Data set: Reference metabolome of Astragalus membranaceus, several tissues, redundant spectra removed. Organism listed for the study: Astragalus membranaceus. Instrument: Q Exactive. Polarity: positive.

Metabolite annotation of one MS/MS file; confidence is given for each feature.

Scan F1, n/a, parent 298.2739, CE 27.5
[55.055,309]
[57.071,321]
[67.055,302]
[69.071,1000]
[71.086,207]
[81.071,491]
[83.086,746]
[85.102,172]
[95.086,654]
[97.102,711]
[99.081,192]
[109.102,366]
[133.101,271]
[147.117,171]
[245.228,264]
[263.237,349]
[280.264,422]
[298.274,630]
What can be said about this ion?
Composition C18H36NO2+; not identified further. Estimated probability 1.00.
Peaks: 55.055: C4H7+; 57.071: C4H9+; 67.055: C5H7+; 69.071: C5H9+; 71.086: C5H11+; 81.071: C6H9+; 83.086: C6H11+; 85.102: C6H13+; 95.086: C7H11+; 97.102: C7H13+; 99.081: C6H11O+; 109.102: C8H13+; 133.101: C10H13+; 147.117: C11H15+; 245.228: C18H29+; 263.237: C18H31O+; 280.264: C18H34NO+; 298.274: precursor

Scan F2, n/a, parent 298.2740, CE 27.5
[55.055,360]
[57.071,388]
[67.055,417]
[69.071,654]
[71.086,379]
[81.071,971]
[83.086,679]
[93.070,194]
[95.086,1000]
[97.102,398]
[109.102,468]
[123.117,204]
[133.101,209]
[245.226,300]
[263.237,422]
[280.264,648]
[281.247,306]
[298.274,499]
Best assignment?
Composition C18H36NO2+; not identified further. Estimated probability 1.00.
Peaks: 55.055: C4H7+; 57.071: C4H9+; 67.055: C5H7+; 69.071: C5H9+; 71.086: C5H11+; 81.071: C6H9+; 83.086: C6H11+; 93.070: C7H9+; 95.086: C7H11+; 97.102: C7H13+; 109.102: C8H13+; 123.117: C9H15+; 133.101: C10H13+; 245.226: C18H29+; 263.237: C18H31O+; 280.264: C18H34NO+; 281.247: C18H33O2+; 298.274: precursor

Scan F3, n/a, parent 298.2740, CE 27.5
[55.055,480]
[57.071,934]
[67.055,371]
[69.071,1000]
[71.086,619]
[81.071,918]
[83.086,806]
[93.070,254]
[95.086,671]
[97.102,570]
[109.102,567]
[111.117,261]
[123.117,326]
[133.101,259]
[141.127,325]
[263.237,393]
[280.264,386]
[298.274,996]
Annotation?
Composition C18H36NO2+; not identified further. Estimated probability 1.00.
Peaks: 55.055: C4H7+; 57.071: C4H9+; 67.055: C5H7+; 69.071: C5H9+; 71.086: C5H11+; 81.071: C6H9+; 83.086: C6H11+; 93.070: C7H9+; 95.086: C7H11+; 97.102: C7H13+; 109.102: C8H13+; 111.117: C8H15+; 123.117: C9H15+; 133.101: C10H13+; 141.127: C9H17O+; 263.237: C18H31O+; 280.264: C18H34NO+; 298.274: precursor

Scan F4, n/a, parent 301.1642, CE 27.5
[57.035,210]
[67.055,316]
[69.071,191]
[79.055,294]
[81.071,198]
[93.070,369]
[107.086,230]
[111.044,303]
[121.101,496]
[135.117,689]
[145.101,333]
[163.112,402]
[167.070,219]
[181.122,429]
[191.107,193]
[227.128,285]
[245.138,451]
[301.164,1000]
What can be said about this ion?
Composition C15H25O6+; not identified further. Estimated probability 0.99.
Peaks: 57.035: C3H5O+; 67.055: C5H7+; 69.071: C5H9+; 79.055: C6H7+; 81.071: C6H9+; 93.070: C7H9+; 107.086: C8H11+; 111.044: C6H7O2+; 121.101: C9H13+; 135.117: C10H15+; 145.101: C11H13+; 163.112: C11H15O+; 167.070: C9H11O3+; 181.122: C11H17O2+; 191.107: C12H15O2+; 227.128: C12H19O4+; 245.138: C12H21O5+; 301.164: precursor

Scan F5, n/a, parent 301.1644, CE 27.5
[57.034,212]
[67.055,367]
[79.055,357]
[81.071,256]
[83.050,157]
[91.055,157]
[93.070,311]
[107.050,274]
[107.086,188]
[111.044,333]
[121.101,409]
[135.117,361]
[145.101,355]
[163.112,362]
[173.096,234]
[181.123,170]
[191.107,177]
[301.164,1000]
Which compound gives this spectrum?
Composition C15H25O6+; not identified further. Estimated probability 0.99.
Peaks: 57.034: C3H5O+; 67.055: C5H7+; 79.055: C6H7+; 81.071: C6H9+; 83.050: C5H7O+; 91.055: C7H7+; 93.070: C7H9+; 107.050: C7H7O+; 107.086: C8H11+; 111.044: C6H7O2+; 121.101: C9H13+; 135.117: C10H15+; 145.101: C11H13+; 163.112: C11H15O+; 173.096: C12H13O+; 181.123: C11H17O2+; 191.107: C12H15O2+; 301.164: precursor

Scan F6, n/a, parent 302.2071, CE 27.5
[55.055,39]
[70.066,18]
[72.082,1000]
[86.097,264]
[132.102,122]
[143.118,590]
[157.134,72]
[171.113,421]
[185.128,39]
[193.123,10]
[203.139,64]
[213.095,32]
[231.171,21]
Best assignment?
Likely formula C14H27N3O4 ([M+H]+, ion C14H28N3O4+). Estimated probability 0.99.
Chance of each structure for C14H27N3O4 [M+H]+: Ala-Val-Ile, CCC(C)C(NC(=O)C(NC(=O)C(C)N)C(C)C)C(=O)O: 18%; Ala-Val-Leu, CC(C)CC(NC(=O)C(NC(=O)C(C)N)C(C)C)C(=O)O: 12%; something else: 70%
Peaks: 72.082: C4H10N+; 86.097: C5H12N+; 132.102: C6H14NO2+; 143.118: C7H15N2O+; 157.134: C8H17N2O+; 171.113: C8H15N2O2+; 203.139: C9H19N2O3+

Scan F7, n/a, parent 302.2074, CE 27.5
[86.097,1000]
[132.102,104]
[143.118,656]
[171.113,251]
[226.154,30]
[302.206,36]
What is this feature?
Likely formula C14H27N3O4 ([M+H]+, ion C14H28N3O4+). Estimated probability 0.98.
Chance of each structure for C14H27N3O4 [M+H]+: Gly-Ile-Ile, CCC(C)C(NC(=O)C(NC(=O)CN)C(C)CC)C(=O)O: 17%; Gly-Leu-Ile, CCC(C)C(NC(=O)C(CC(C)C)NC(=O)CN)C(=O)O: 5%; Gly-Ile-Leu, CCC(C)C(NC(=O)CN)C(=O)NC(CC(C)C)C(=O)O: 4%; something else: 74%
Peaks: 86.097: C5H12N+; 132.102: C6H14NO2+; 143.118: C7H15N2O+; 171.113: C8H15N2O2+; 302.206: precursor

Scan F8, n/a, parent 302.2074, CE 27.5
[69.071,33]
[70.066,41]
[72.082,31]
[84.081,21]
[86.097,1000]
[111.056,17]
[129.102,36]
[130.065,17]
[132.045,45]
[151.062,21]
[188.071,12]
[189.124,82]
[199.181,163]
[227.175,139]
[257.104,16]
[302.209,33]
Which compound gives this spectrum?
Likely formula C14H27N3O4 ([M+H]+, ion C14H28N3O4+). Estimated probability 0.94.
Peaks: 70.066: C4H8N+; 86.097: C5H12N+; 132.045: C8H6NO+; 189.124: C8H17N2O3+; 199.181: C11H23N2O+; 227.175: C12H23N2O2+; 302.209: precursor

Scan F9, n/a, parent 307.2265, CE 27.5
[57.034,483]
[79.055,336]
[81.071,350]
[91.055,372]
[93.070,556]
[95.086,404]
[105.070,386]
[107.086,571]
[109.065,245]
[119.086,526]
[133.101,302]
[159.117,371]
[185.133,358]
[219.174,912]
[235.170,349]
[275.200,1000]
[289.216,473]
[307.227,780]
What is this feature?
Composition C19H31O3+; not identified further. Estimated probability 1.00.
Peaks: 57.034: C3H5O+; 79.055: C6H7+; 81.071: C6H9+; 91.055: C7H7+; 93.070: C7H9+; 95.086: C7H11+; 105.070: C8H9+; 107.086: C8H11+; 109.065: C7H9O+; 119.086: C9H11+; 133.101: C10H13+; 159.117: C12H15+; 219.174: C15H23O+; 235.170: C15H23O2+; 275.200: C18H27O2+; 289.216: C19H29O2+; 307.227: precursor

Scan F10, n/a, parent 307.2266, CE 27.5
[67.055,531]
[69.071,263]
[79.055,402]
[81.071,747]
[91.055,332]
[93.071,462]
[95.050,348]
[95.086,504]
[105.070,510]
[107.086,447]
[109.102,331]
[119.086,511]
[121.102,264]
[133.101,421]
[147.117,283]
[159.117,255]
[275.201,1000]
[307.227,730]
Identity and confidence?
Composition C19H31O3+; not identified further. Estimated probability 1.00.
Chance of each structure for C19H30O3 [M+H]+: CCC=CCC1C(=O)C=CC1CCCCCCCC(=O)OC: 10%; something else: 90%
Peaks: 67.055: C5H7+; 69.071: C5H9+; 79.055: C6H7+; 81.071: C6H9+; 91.055: C7H7+; 93.071: C7H9+; 95.050: C6H7O+; 95.086: C7H11+; 105.070: C8H9+; 107.086: C8H11+; 109.102: C8H13+; 119.086: C9H11+; 121.102: C9H13+; 133.101: C10H13+; 147.117: C11H15+; 159.117: C12H15+; 275.201: C18H27O2+; 307.227: precursor

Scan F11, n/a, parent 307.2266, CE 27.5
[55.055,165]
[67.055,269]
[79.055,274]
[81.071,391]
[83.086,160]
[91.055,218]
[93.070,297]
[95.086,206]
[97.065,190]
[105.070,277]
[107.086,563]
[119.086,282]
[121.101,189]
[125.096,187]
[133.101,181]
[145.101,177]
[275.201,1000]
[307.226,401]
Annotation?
Composition C19H31O3+; not identified further. Estimated probability 1.00.
Chance of each structure for C19H30O3 [M+H]+: CCC=CCC1C(=O)C=CC1CCCCCCCC(=O)OC: 10%; something else: 90%
Peaks: 55.055: C4H7+; 67.055: C5H7+; 79.055: C6H7+; 81.071: C6H9+; 83.086: C6H11+; 91.055: C7H7+; 93.070: C7H9+; 95.086: C7H11+; 97.065: C6H9O+; 105.070: C8H9+; 107.086: C8H11+; 119.086: C9H11+; 121.101: C9H13+; 125.096: C8H13O+; 133.101: C10H13+; 145.101: C11H13+; 275.201: C18H27O2+; 307.226: precursor

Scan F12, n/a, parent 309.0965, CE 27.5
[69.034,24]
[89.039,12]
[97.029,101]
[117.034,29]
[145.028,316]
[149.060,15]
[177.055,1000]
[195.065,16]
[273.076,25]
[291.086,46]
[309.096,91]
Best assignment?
Composition C15H17O7+; not identified further. Likely class: Cinnamic acids and derivatives. Estimated probability 0.99.
Peaks: 97.029: C5H5O2+; 145.028: C9H5O2+; 177.055: C10H9O3+; 291.086: C15H15O6+; 309.096: precursor

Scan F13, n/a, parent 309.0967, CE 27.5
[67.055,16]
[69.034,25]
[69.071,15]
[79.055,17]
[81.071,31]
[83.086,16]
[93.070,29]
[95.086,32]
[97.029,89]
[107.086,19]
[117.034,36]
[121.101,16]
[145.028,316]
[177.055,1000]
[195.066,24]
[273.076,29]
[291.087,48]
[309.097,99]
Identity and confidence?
Composition C15H17O7+; not identified further. Likely class: Cinnamic acids and derivatives. Estimated probability 0.99.
Peaks: 97.029: C5H5O2+; 145.028: C9H5O2+; 177.055: C10H9O3+; 291.087: C15H15O6+; 309.097: precursor

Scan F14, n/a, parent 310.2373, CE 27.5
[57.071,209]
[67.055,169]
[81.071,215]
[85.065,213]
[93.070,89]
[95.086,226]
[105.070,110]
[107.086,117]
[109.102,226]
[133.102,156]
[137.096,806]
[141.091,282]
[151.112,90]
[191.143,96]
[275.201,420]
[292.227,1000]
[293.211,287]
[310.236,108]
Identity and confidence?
Composition C18H32NO3+; not identified further. Estimated probability 0.99.
Peaks: 57.071: C4H9+; 67.055: C5H7+; 81.071: C6H9+; 85.065: C5H9O+; 93.070: C7H9+; 95.086: C7H11+; 105.070: C8H9+; 107.086: C8H11+; 109.102: C8H13+; 133.102: C10H13+; 137.096: C9H13O+; 141.091: C8H13O2+; 151.112: C10H15O+; 191.143: C13H19O+; 275.201: C18H27O2+; 292.227: C18H30NO2+; 293.211: C18H29O3+; 310.236: precursor

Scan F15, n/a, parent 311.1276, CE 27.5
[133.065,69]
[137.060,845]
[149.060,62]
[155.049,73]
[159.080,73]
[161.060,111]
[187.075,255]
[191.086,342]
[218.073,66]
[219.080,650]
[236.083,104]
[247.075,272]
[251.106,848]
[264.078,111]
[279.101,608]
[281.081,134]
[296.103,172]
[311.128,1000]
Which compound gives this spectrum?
Composition C19H19O4+; not identified further. Estimated probability 1.00.
Peaks: 133.065: C9H9O+; 137.060: C8H9O2+; 149.060: C9H9O2+; 155.049: C11H7O+; 159.080: C11H11O+; 161.060: C10H9O2+; 187.075: C12H11O2+; 191.086: C15H11+; 219.080: C16H11O+; 236.083: C16H12O2+•; 247.075: C17H11O2+; 251.106: C17H15O2+; 264.078: C17H12O3+•; 279.101: C18H15O3+; 281.081: C17H13O4+; 311.128: precursor

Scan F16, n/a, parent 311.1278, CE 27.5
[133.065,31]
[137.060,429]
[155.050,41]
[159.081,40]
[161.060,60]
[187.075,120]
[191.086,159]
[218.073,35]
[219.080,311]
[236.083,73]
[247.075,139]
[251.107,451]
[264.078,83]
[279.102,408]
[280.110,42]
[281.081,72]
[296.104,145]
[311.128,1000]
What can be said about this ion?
Composition C19H19O4+; not identified further. Estimated probability 1.00.
Peaks: 133.065: C9H9O+; 137.060: C8H9O2+; 155.050: C11H7O+; 159.081: C11H11O+; 161.060: C10H9O2+; 187.075: C12H11O2+; 191.086: C15H11+; 219.080: C16H11O+; 236.083: C16H12O2+•; 247.075: C17H11O2+; 251.107: C17H15O2+; 264.078: C17H12O3+•; 279.102: C18H15O3+; 281.081: C17H13O4+; 296.104: C18H16O4+•; 311.128: precursor

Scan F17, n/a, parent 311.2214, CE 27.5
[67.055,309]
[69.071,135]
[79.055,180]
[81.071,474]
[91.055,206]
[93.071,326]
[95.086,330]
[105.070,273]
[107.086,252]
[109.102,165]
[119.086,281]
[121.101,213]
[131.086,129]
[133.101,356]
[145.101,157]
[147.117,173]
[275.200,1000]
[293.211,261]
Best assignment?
Composition C18H31O4+; not identified further. Estimated probability 1.00.
Peaks: 67.055: C5H7+; 69.071: C5H9+; 79.055: C6H7+; 81.071: C6H9+; 91.055: C7H7+; 93.071: C7H9+; 95.086: C7H11+; 105.070: C8H9+; 107.086: C8H11+; 109.102: C8H13+; 119.086: C9H11+; 121.101: C9H13+; 131.086: C10H11+; 133.101: C10H13+; 145.101: C11H13+; 147.117: C11H15+; 275.200: C18H27O2+; 293.211: C18H29O3+

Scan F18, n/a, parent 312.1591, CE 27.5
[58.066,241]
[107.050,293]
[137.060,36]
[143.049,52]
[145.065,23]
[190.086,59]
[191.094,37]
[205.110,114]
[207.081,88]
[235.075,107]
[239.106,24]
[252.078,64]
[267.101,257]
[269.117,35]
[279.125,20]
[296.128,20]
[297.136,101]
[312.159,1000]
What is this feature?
Composition C19H22NO3+; not identified further. Estimated probability 1.00.
Chance of each structure for C19H22NO3 [M]+: COc1cc2c(cc1O)C(Cc1ccc(O)cc1)[N+](C)(C)C=C2: 34%; Quettamine ion, COc1ccc2c3c1OC(c1ccc(O)cc1)C3[N+](C)(C)CC2: 4%; something else: 62%
Peaks: 58.066: C3H8N+; 107.050: C7H7O+; 137.060: C8H9O2+; 143.049: C10H7O+; 145.065: C10H9O+; 190.086: C11H12NO2+; 191.094: C11H13NO2+•; 205.110: C12H15NO2+•; 207.081: C15H11O+; 235.075: C16H11O2+; 252.078: C16H12O3+•; 267.101: C17H15O3+; 269.117: C17H17O3+; 296.128: C18H18NO3+; 297.136: C18H19NO3+•; 312.159: precursor

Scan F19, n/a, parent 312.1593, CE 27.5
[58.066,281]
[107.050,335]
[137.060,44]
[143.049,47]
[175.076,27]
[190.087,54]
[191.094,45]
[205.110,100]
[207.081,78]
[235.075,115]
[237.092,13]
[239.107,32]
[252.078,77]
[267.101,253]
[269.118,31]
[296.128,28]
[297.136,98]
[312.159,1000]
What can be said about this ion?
Composition C19H22NO3+; not identified further. Estimated probability 1.00.
Chance of each structure for C19H22NO3 [M]+: COc1cc2c(cc1O)C(Cc1ccc(O)cc1)[N+](C)(C)C=C2: 34%; Quettamine ion, COc1ccc2c3c1OC(c1ccc(O)cc1)C3[N+](C)(C)CC2: 4%; something else: 62%
Peaks: 58.066: C3H8N+; 107.050: C7H7O+; 137.060: C8H9O2+; 143.049: C10H7O+; 175.076: C11H11O2+; 190.087: C11H12NO2+; 191.094: C11H13NO2+•; 205.110: C12H15NO2+•; 207.081: C15H11O+; 235.075: C16H11O2+; 239.107: C16H15O2+; 252.078: C16H12O3+•; 267.101: C17H15O3+; 269.118: C17H17O3+; 297.136: C18H19NO3+•; 312.159: precursor

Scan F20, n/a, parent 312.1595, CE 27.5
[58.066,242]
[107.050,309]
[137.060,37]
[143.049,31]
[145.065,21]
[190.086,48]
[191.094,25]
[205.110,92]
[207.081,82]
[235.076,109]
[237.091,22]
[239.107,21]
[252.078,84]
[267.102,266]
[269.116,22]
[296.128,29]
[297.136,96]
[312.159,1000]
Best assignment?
Composition C19H22NO3+; not identified further. Estimated probability 1.00.
Chance of each structure for C19H22NO3 [M]+: COc1cc2c(cc1O)C(Cc1ccc(O)cc1)[N+](C)(C)C=C2: 34%; Quettamine ion, COc1ccc2c3c1OC(c1ccc(O)cc1)C3[N+](C)(C)CC2: 4%; something else: 62%
Peaks: 58.066: C3H8N+; 107.050: C7H7O+; 137.060: C8H9O2+; 143.049: C10H7O+; 145.065: C10H9O+; 190.086: C11H12NO2+; 205.110: C12H15NO2+•; 207.081: C15H11O+; 235.076: C16H11O2+; 237.091: C16H13O2+; 239.107: C16H15O2+; 252.078: C16H12O3+•; 267.102: C17H15O3+; 296.128: C18H18NO3+; 297.136: C18H19NO3+•; 312.159: precursor

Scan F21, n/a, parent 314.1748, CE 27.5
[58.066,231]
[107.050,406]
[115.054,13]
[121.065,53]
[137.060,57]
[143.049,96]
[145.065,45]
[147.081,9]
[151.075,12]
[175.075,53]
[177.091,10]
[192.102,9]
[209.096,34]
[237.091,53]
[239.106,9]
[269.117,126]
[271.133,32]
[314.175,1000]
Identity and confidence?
Level 2: Lotusine | C19H24NO3 | [M]+ | COc1cc2c(cc1O)CC[N+](C)(C)C2Cc1ccc(O)cc1 The spectrum does not separate it from Magnocurarine (COc1cc2c(cc1O)C(Cc1ccc(O)cc1)[N+](C)(C)CC2).
Peaks: 58.066: C3H8N+; 107.050: C7H7O+; 121.065: C8H9O+; 137.060: C8H9O2+; 143.049: C10H7O+; 145.065: C10H9O+; 147.081: C10H11O+; 151.075: C9H11O2+; 175.075: C11H11O2+; 177.091: C11H13O2+; 209.096: C15H13O+; 237.091: C16H13O2+; 269.117: C17H17O3+; 271.133: C17H19O3+; 314.175: precursor

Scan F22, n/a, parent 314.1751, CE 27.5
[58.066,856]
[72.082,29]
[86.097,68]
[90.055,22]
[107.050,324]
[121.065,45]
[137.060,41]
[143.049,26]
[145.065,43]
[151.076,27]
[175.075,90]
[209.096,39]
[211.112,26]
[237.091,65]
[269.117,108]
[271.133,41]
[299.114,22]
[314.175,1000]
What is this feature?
[M]+, C19H24NO3, COc1cc2c(cc1O)CC[N+](C)(C)C2Cc1ccc(O)cc1, Lotusine [level 2] Ambiguous: Magnocurarine (COc1cc2c(cc1O)C(Cc1ccc(O)cc1)[N+](C)(C)CC2) fits too. Belongs to Isoquinolines and derivatives.
Peaks: 58.066: C3H8N+; 107.050: C7H7O+; 121.065: C8H9O+; 137.060: C8H9O2+; 143.049: C10H7O+; 145.065: C10H9O+; 151.076: C9H11O2+; 175.075: C11H11O2+; 209.096: C15H13O+; 211.112: C15H15O+; 237.091: C16H13O2+; 269.117: C17H17O3+; 271.133: C17H19O3+; 314.175: precursor

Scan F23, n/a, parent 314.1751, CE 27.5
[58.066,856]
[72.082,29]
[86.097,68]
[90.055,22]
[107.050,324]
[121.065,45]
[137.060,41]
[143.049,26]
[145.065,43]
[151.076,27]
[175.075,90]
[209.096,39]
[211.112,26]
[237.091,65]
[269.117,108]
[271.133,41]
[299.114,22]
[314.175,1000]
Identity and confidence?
[M]+, C19H24NO3, COc1cc2c(cc1O)CC[N+](C)(C)C2Cc1ccc(O)cc1, Lotusine [level 2] The spectrum does not separate it from Magnocurarine (COc1cc2c(cc1O)C(Cc1ccc(O)cc1)[N+](C)(C)CC2).
Peaks: 58.066: C3H8N+; 107.050: C7H7O+; 121.065: C8H9O+; 137.060: C8H9O2+; 143.049: C10H7O+; 145.065: C10H9O+; 151.076: C9H11O2+; 175.075: C11H11O2+; 209.096: C15H13O+; 211.112: C15H15O+; 237.091: C16H13O2+; 269.117: C17H17O3+; 271.133: C17H19O3+; 314.175: precursor

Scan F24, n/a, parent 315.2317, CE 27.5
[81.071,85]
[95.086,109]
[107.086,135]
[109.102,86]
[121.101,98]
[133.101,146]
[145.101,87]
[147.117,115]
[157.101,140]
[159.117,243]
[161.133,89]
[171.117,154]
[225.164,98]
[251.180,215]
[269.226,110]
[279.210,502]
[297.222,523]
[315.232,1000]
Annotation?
Composition C21H31O2+; not identified further. Likely class: Steroids and steroid derivatives. Estimated probability 1.00.
Chance of each structure: 7-Dehydropregnenolone, CC(=O)C1CCC2C3=CC=C4CC(O)CCC4(C)C3CCC12C as [M+H]+: 23%; Alfaxalone, CC(=O)C1CCC2C3CCC4CC(O)CCC4(C)C3C(=O)CC12C as [M+H-H2O]+: 14%; 7alpha-hydroxypregnenolone, CC(=O)C1CCC2C3C(O)C=C4CC(O)CCC4(C)C3CCC12C as [M+H-H2O]+: 3%; something else: 60%
Peaks: 81.071: C6H9+; 95.086: C7H11+; 107.086: C8H11+; 109.102: C8H13+; 121.101: C9H13+; 133.101: C10H13+; 145.101: C11H13+; 147.117: C11H15+; 157.101: C12H13+; 159.117: C12H15+; 161.133: C12H17+; 171.117: C13H15+; 225.164: C17H21+; 251.180: C19H23+; 269.226: C20H29+; 279.210: C21H27+; 297.222: C21H29O+; 315.232: precursor

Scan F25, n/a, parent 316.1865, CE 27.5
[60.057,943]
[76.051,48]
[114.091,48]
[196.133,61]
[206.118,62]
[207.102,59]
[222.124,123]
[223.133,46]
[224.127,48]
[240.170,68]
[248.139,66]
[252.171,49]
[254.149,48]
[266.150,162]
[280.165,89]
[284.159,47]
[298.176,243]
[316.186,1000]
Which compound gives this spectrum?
Likely formula C14H25N3O5 ([M+H]+, ion C14H26N3O5+). Estimated probability 0.82.
Peaks: 114.091: C6H12NO+; 196.133: C11H18NO2+; 206.118: C12H16NO2+; 207.102: C12H15O3+; 222.124: C11H16N3O2+; 223.133: C13H19O3+; 240.170: C12H22N3O2+; 248.139: C13H18N3O2+; 252.171: C13H22N3O2+; 266.150: C13H20N3O3+; 280.165: C14H22N3O3+; 298.176: C14H24N3O4+; 316.186: precursor

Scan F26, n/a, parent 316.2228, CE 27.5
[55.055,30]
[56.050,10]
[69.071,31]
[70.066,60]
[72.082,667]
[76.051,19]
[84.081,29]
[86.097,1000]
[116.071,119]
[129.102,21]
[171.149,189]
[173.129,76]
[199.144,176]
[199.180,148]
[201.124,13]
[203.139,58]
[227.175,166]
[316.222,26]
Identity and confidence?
Likely formula C15H29N3O4 ([M+H]+, ion C15H30N3O4+). Likely class: Polypeptides. Estimated probability 0.99.
Peaks: 70.066: C4H8N+; 72.082: C4H10N+; 86.097: C5H12N+; 116.071: C5H10NO2+; 171.149: C9H19N2O+; 173.129: C8H17N2O2+; 199.144: C10H19N2O2+; 199.180: C11H23N2O+; 203.139: C9H19N2O3+; 227.175: C12H23N2O2+; 316.222: precursor

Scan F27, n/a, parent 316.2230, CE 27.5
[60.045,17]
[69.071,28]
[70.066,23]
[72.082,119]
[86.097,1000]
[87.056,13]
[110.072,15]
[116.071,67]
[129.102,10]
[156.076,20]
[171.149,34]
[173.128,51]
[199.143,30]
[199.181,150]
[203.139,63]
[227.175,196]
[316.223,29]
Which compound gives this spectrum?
Likely formula C15H29N3O4 ([M+H]+, ion C15H30N3O4+). Estimated probability 0.97.
Peaks: 72.082: C4H10N+; 86.097: C5H12N+; 116.071: C5H10NO2+; 173.128: C8H17N2O2+; 199.181: C11H23N2O+; 203.139: C9H19N2O3+; 227.175: C12H23N2O2+; 316.223: precursor

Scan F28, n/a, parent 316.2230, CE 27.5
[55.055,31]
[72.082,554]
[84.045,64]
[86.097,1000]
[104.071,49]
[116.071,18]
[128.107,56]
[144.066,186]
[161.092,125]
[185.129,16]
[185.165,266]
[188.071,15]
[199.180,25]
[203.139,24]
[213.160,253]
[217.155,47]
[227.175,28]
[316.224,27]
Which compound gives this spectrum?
Likely formula C15H29N3O4 ([M+H]+, ion C15H30N3O4+). Estimated probability 0.93.
Peaks: 72.082: C4H10N+; 84.045: C4H6NO+; 86.097: C5H12N+; 104.071: C4H10NO2+; 128.107: C7H14NO+; 144.066: C6H10NO3+; 161.092: C6H13N2O3+; 185.165: C10H21N2O+; 213.160: C11H21N2O2+; 217.155: C10H21N2O3+; 316.224: precursor

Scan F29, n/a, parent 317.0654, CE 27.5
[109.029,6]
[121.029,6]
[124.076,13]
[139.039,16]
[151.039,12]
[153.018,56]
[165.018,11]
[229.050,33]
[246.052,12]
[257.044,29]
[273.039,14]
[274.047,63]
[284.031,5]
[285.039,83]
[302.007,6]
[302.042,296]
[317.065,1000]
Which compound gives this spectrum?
Composition C16H13O7+; not identified further. Likely class: Flavonoids. Estimated probability 1.00.
Peaks: 139.039: C7H7O3+; 151.039: C8H7O3+; 153.018: C7H5O4+; 229.050: C13H9O4+; 257.044: C14H9O5+; 273.039: C14H9O6+; 274.047: C14H10O6+•; 285.039: C15H9O6+; 302.042: C15H10O7+•; 317.065: precursor
